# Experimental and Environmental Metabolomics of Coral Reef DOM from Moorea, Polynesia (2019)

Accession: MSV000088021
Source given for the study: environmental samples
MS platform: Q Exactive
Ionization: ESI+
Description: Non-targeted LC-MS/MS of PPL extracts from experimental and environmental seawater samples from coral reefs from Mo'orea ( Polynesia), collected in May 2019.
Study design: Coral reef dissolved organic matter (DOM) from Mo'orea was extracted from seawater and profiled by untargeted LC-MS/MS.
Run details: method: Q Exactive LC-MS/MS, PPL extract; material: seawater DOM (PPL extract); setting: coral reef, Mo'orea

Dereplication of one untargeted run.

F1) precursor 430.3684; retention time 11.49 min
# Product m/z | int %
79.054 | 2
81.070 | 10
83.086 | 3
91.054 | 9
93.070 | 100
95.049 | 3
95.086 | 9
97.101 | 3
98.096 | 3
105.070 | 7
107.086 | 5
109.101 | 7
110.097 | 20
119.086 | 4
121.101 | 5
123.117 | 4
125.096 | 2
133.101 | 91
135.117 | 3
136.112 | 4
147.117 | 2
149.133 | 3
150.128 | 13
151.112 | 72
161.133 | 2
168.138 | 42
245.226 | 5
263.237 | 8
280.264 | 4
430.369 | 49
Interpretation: Composition C28H48NO2+; not identified further.
Assigned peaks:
- 81.070 = C6H9+
- 91.054 = C7H7+
- 93.070 = C7H9+
- 95.086 = C7H11+
- 105.070 = C8H9+
- 107.086 = C8H11+
- 109.101 = C8H13+
- 110.097 = C7H12N+
- 121.101 = C9H13+
- 133.101 = C10H13+
- 150.128 = C10H16N+
- 151.112 = C10H15O+
- 168.138 = C10H18NO+
- 245.226 = C18H29+
- 263.237 = C18H31O+
- 430.369 = precursor

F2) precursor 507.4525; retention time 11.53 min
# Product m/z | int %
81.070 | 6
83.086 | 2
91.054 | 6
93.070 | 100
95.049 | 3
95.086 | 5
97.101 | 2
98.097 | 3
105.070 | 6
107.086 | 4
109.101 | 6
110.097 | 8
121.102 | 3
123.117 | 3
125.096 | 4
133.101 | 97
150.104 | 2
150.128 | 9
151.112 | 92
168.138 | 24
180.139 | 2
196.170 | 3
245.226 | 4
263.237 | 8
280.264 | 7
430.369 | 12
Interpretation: Composition C31H59N2O3+; not identified further. Another ion of the same compound would help confirm this.
Assigned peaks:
- 81.070 = C6H9+
- 91.054 = C7H7+
- 93.070 = C7H9+
- 95.086 = C7H11+
- 105.070 = C8H9+
- 107.086 = C8H11+
- 109.101 = C8H13+
- 110.097 = C7H12N+
- 133.101 = C10H13+
- 150.128 = C10H16N+
- 151.112 = C10H15O+
- 168.138 = C10H18NO+
- 263.237 = C18H31O+
- 280.264 = C18H34NO+
- 430.369 = C28H48NO2+ loss of C3H11NO

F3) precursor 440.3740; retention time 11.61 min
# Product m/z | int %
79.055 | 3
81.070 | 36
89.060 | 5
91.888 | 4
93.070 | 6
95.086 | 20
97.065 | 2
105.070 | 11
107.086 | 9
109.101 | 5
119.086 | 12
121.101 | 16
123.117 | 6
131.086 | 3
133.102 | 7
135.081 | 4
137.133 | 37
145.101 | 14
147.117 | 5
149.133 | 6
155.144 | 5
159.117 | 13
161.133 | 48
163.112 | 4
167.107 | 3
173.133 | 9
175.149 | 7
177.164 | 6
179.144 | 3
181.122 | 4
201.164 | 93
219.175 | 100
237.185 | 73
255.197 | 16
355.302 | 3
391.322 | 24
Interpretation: Composition C26H50NO4+; not identified further.
Assigned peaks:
- 81.070 = C6H9+
- 93.070 = C7H9+
- 95.086 = C7H11+
- 105.070 = C8H9+
- 107.086 = C8H11+
- 109.101 = C8H13+
- 119.086 = C9H11+
- 121.101 = C9H13+
- 123.117 = C9H15+
- 133.102 = C10H13+
- 137.133 = C10H17+
- 145.101 = C11H13+
- 147.117 = C11H15+
- 149.133 = C11H17+
- 155.144 = C10H19O+
- 159.117 = C12H15+
- 161.133 = C12H17+
- 163.112 = C11H15O+
- 173.133 = C13H17+
- 175.149 = C13H19+
- 177.164 = C13H21+
- 201.164 = C15H21+
- 219.175 = C15H23O+
- 237.185 = C15H25O2+
- 255.197 = C15H27O3+
- 391.322 = C25H43O3+ loss of CH7NO

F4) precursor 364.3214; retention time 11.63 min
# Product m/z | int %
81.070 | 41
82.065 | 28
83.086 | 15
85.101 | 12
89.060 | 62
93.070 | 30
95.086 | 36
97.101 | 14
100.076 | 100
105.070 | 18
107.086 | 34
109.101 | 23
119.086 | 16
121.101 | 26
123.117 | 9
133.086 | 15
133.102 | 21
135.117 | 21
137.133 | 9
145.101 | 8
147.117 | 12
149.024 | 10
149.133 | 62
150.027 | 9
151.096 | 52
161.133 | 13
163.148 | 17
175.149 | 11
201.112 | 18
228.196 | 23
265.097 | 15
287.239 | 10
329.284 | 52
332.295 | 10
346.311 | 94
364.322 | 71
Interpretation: Composition C23H42NO2+; not identified further.
Assigned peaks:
- 81.070 = C6H9+
- 82.065 = C5H8N+
- 83.086 = C6H11+
- 85.101 = C6H13+
- 93.070 = C7H9+
- 95.086 = C7H11+
- 97.101 = C7H13+
- 100.076 = C5H10NO+
- 105.070 = C8H9+
- 107.086 = C8H11+
- 109.101 = C8H13+
- 119.086 = C9H11+
- 121.101 = C9H13+
- 123.117 = C9H15+
- 133.102 = C10H13+
- 135.117 = C10H15+
- 137.133 = C10H17+
- 145.101 = C11H13+
- 147.117 = C11H15+
- 149.133 = C11H17+
- 161.133 = C12H17+
- 163.148 = C12H19+
- 175.149 = C13H19+
- 228.196 = C13H26NO2+
- 329.284 = C23H37O+ loss of H2O + NH3
- 332.295 = C22H38NO+ loss of CH4O
- 346.311 = C23H40NO+ loss of H2O
- 364.322 = precursor

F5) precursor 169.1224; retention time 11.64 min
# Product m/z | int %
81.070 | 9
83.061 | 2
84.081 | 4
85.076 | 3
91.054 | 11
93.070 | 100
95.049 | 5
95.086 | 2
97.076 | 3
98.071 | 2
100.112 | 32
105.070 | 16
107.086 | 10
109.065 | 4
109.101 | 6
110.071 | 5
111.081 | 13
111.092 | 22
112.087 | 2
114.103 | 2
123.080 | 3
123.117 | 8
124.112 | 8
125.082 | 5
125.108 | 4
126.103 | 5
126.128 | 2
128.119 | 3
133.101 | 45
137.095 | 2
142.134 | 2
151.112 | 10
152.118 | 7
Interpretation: Likely formula C10H16O2 ([M+H]+, ion C10H17O2+).
Assigned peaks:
- 81.070 = C6H9+ loss of C4H8O2
- 91.054 = C7H7+ loss of C3H10O2
- 93.070 = C7H9+ loss of C3H8O2
- 95.049 = C6H7O+ loss of C4H10O
- 105.070 = C8H9+ loss of C2H8O2
- 107.086 = C8H11+ loss of C2H6O2
- 109.065 = C7H9O+ loss of C3H8O
- 109.101 = C8H13+ loss of C2H4O2
- 111.081 = C7H11O+ loss of C3H6O
- 123.117 = C9H15+ loss of CH2O2
- 133.101 = C10H13+ loss of 2 H2O
- 151.112 = C10H15O+ loss of H2O

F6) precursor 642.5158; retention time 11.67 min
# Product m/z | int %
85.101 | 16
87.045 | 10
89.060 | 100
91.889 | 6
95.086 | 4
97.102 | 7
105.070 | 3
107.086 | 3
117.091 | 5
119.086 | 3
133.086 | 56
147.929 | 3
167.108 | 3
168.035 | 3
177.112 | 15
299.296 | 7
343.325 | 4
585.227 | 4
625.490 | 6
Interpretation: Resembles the [M+NH4]+ spectrum of Polidocanol (CCCCCCCCCCCCOCCOCCOCCOCCOCCOCCOCCOCCOCCO, m/z 600.4681); the precursor differs by +C3H6. That gives C33H68O10 ([M+NH4]+). The scaffold is a hypothesis.
Assigned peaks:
- 85.101 = C6H13+
- 87.045 = C4H7O2+
- 89.060 = C4H9O2+
- 97.102 = C7H13+
- 117.091 = C6H13O2+
- 133.086 = C6H13O3+
- 177.112 = C8H17O4+
- 625.490 = C33H69O10+ loss of NH3

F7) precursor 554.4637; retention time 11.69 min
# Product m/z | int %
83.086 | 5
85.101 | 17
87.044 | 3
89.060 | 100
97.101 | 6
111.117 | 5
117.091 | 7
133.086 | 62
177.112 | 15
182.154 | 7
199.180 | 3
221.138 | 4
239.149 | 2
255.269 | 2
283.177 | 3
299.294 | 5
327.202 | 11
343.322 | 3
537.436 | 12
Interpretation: Level 3: related to the [M+NH4]+ ion of Polidocanol, CCCCCCCCCCCCOCCOCCOCCOCCOCCOCCOCCOCCOCCO, with -CH2O2 (-46.0055 Da). So [M+NH4]+ of C29H60O8. The link is tentative.
Assigned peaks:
- 83.086 = C6H11+
- 85.101 = C6H13+
- 87.044 = C4H7O2+
- 97.101 = C7H13+
- 111.117 = C8H15+
- 117.091 = C6H13O2+
- 239.149 = C10H23O6+
- 255.269 = C17H35O+
- 327.202 = C14H31O8+
- 537.436 = C29H61O8+ loss of NH3

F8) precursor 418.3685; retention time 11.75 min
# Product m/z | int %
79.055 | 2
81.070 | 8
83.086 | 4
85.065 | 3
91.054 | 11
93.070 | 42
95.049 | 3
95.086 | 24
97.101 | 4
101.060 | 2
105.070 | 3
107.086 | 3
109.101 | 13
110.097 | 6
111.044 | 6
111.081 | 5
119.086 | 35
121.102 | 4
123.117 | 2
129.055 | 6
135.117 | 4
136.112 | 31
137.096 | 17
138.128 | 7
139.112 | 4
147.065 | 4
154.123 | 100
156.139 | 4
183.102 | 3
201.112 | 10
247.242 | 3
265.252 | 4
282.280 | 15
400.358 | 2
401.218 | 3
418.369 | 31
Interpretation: Tentative composition C27H48NO2+.
Assigned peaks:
- 81.070 = C6H9+
- 83.086 = C6H11+
- 91.054 = C7H7+
- 93.070 = C7H9+
- 95.086 = C7H11+
- 109.101 = C8H13+
- 110.097 = C7H12N+
- 111.044 = C6H7O2+
- 111.081 = C7H11O+
- 119.086 = C9H11+
- 121.102 = C9H13+
- 136.112 = C9H14N+
- 137.096 = C9H13O+
- 138.128 = C9H16N+
- 154.123 = C9H16NO+
- 156.139 = C9H18NO+
- 282.280 = C18H36NO+
- 418.369 = precursor

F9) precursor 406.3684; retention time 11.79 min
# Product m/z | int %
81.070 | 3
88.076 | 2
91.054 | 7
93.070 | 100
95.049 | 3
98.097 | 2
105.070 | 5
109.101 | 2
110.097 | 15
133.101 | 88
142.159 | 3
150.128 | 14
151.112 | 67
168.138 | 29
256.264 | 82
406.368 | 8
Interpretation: Composition C26H48NO2+; not identified further.
Assigned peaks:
- 91.054 = C7H7+
- 93.070 = C7H9+
- 105.070 = C8H9+
- 110.097 = C7H12N+
- 133.101 = C10H13+
- 150.128 = C10H16N+
- 151.112 = C10H15O+
- 168.138 = C10H18NO+
- 256.264 = C16H34NO+
- 406.368 = precursor

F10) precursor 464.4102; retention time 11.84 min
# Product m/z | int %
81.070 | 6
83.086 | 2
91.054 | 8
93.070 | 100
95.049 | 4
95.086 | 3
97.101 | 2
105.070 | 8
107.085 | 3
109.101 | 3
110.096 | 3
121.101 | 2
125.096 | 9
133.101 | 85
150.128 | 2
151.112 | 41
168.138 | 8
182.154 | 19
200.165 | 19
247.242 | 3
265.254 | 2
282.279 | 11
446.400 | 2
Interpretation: Likely formula C29H53NO3 ([M+H]+, ion C29H54NO3+).
Assigned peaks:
- 81.070 = C6H9+
- 91.054 = C7H7+
- 93.070 = C7H9+
- 105.070 = C8H9+
- 125.096 = C8H13O+
- 133.101 = C10H13+
- 151.112 = C10H15O+
- 168.138 = C10H18NO+
- 182.154 = C11H20NO+
- 200.165 = C11H22NO2+
- 282.279 = C18H36NO+

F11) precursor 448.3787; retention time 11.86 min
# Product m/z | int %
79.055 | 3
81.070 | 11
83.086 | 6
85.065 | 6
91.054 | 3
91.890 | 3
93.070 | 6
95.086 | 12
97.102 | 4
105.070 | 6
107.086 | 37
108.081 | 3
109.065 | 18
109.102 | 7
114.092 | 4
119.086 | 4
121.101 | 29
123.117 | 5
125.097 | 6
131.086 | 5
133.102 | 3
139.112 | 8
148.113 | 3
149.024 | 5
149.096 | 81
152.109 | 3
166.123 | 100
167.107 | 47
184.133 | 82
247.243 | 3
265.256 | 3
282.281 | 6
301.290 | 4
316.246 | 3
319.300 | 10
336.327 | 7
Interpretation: Tentative composition C28H50NO3+.
Assigned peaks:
- 81.070 = C6H9+
- 83.086 = C6H11+
- 85.065 = C5H9O+
- 93.070 = C7H9+
- 95.086 = C7H11+
- 97.102 = C7H13+
- 105.070 = C8H9+
- 107.086 = C8H11+
- 109.065 = C7H9O+
- 109.102 = C8H13+
- 119.086 = C9H11+
- 121.101 = C9H13+
- 123.117 = C9H15+
- 125.097 = C8H13O+
- 131.086 = C10H11+
- 139.112 = C9H15O+
- 149.024 = C8H5O3+
- 149.096 = C10H13O+
- 166.123 = C10H16NO+
- 167.107 = C10H15O2+
- 184.133 = C10H18NO2+
- 319.300 = C22H39O+
- 336.327 = C22H42NO+

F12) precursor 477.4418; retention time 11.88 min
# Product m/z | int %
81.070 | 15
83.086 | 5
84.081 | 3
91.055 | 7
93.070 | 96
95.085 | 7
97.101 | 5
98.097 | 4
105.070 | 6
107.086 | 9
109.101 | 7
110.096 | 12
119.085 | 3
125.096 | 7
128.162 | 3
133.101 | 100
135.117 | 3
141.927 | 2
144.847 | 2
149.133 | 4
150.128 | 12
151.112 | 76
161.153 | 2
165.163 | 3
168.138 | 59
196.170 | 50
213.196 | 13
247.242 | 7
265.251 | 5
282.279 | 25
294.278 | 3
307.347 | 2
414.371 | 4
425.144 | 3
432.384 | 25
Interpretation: Composition C30H57N2O2+; not identified further.
Assigned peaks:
- 81.070 = C6H9+
- 83.086 = C6H11+
- 91.055 = C7H7+
- 93.070 = C7H9+
- 95.085 = C7H11+
- 97.101 = C7H13+
- 98.097 = C6H12N+
- 105.070 = C8H9+
- 107.086 = C8H11+
- 109.101 = C8H13+
- 110.096 = C7H12N+
- 125.096 = C8H13O+
- 133.101 = C10H13+
- 150.128 = C10H16N+
- 151.112 = C10H15O+
- 168.138 = C10H18NO+
- 196.170 = C12H22NO+
- 213.196 = C12H25N2O+
- 247.242 = C18H31+
- 282.279 = C18H36NO+
- 432.384 = C28H50NO2+ loss of C2H7N
